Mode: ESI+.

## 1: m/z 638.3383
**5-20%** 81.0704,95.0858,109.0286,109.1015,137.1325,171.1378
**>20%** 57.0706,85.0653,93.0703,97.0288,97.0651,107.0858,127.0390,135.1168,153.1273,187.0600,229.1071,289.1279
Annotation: Peaks explained: 135.1168 C10H15+, 57.0706 C4H9+. Likely formula C29H48O14 ([M+NH4]+, ion C29H52NO14+). Retention time: 347 s.

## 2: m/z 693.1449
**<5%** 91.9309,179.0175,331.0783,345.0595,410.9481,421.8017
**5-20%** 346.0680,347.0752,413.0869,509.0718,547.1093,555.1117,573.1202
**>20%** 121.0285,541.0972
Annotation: Unknown. Retention time: 348 s.

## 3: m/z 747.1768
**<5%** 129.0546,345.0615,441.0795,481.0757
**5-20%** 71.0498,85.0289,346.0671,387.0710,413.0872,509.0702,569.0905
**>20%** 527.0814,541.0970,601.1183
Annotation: Likely formula C34H34O19 ([M+H]+, ion C34H35O19+). Retention time: 349 s.

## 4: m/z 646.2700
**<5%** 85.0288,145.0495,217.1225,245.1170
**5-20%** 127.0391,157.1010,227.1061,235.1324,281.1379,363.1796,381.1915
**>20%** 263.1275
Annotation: Fragment formulas: 363.1796 C20H27O6+, 281.1379 C15H21O5+, 263.1275 C15H19O4+, 157.1010 C12H13+. Likely formula C29H40O15 ([M+NH4]+, ion C29H44NO15+). Retention time: 350 s.

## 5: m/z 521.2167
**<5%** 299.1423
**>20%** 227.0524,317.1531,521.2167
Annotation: Unassigned. Retention time: 350 s.

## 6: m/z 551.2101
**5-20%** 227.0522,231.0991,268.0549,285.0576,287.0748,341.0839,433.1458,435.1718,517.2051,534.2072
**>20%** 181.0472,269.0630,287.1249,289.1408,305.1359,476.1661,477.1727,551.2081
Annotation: Likely formula C25H36O12 ([M+Na]+, ion C25H36NaO12+). Retention time: 351 s.

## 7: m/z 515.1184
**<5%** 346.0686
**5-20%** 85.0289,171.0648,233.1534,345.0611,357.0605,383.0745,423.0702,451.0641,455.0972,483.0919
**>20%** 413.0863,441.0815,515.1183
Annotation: Main product ions: 483.0919 C24H19O11+, 441.0815 C22H17O10+, 423.0702 C22H15O9+, 413.0863 C21H17O9+. Best ion formula, uncertain: C25H23O12+. Retention time: 356 s.

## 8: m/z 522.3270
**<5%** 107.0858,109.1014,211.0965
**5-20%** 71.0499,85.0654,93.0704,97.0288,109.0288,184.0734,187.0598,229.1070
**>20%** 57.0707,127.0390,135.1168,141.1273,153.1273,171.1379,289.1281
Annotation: Fragments: 171.1379 C10H19O2+, 153.1273 C10H17O+, 141.1273 C9H17O+. Likely formula C25H44O10 ([M+NH4]+, ion C25H48NO10+). Retention time: 357 s.

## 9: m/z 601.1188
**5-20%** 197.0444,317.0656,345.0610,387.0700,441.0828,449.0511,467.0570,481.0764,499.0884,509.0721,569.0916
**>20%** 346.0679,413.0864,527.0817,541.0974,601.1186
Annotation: Fragment formulas: 541.0974 C26H21O13+, 527.0817 C25H19O13+, 509.0721 C25H17O12+, 413.0864 C21H17O9+. Level 4: C28H25O15+. Retention time: 362 s.

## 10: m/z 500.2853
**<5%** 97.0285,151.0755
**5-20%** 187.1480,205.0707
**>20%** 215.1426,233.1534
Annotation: Peaks explained: 233.1534 C15H21O2+, 215.1426 C15H19O+, 205.0707 C8H13O6+, 187.1480 C14H19+. Likely formula C25H38O9 ([M+NH4]+, ion C25H42NO9+). Retention time: 370 s.

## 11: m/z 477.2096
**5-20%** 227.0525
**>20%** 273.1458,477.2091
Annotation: Main product ions: 273.1458 C15H22NaO3+, 227.0525 C8H12NaO6+. Likely formula C23H34O9 ([M+Na]+, ion C23H34NaO9+). Retention time: 375 s.

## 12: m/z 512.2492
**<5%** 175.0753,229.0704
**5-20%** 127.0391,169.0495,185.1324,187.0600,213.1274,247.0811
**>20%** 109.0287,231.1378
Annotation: Peaks explained: 231.1378 C15H19O2+, 187.0600 C8H11O5+, 185.1324 C14H17+, 169.0495 C8H9O4+, 127.0391 C6H7O3+, 109.0287 C6H5O2+. Likely formula C25H34O10 ([M+NH4]+, ion C25H38NO10+). Likely class: Prenol lipids. Retention time: 399 s.

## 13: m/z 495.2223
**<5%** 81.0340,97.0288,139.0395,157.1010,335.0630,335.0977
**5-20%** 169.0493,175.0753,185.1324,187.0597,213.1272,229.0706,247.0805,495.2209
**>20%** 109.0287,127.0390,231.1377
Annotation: Fragments: 231.1377 C15H19O2+, 127.0390 C6H7O3+, 109.0287 C6H5O2+. Composition C25H35O10+; not identified further. Likely class: Prenol lipids. Retention time: 400 s.

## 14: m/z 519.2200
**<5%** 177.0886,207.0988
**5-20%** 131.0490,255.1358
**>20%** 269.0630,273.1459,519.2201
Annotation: Main product ions: 273.1459 C15H22NaO3+, 269.0630 C10H14NaO7+, 255.1358 C15H20NaO2+. Likely formula C25H36O10 ([M+Na]+, ion C25H36NaO10+). Retention time: 412 s.
Candidates for C25H36O10 [M+Na]+, with the chance of each: C=C1CC2OC(=O)C(C)C2CC2C1CCC2(C)OC1OC(COC(C)=O)C(O)C(O)C1OC(C)=O 0.21; other 0.79

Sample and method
Species: Tetraneuris herbacea
Acquired on: Orbitrap Fusion
Study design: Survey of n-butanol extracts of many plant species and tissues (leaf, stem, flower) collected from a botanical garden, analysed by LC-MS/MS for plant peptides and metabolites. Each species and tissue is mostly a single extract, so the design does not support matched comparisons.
Material: leaf
Setting: botanical garden, adult live plants
Dataset: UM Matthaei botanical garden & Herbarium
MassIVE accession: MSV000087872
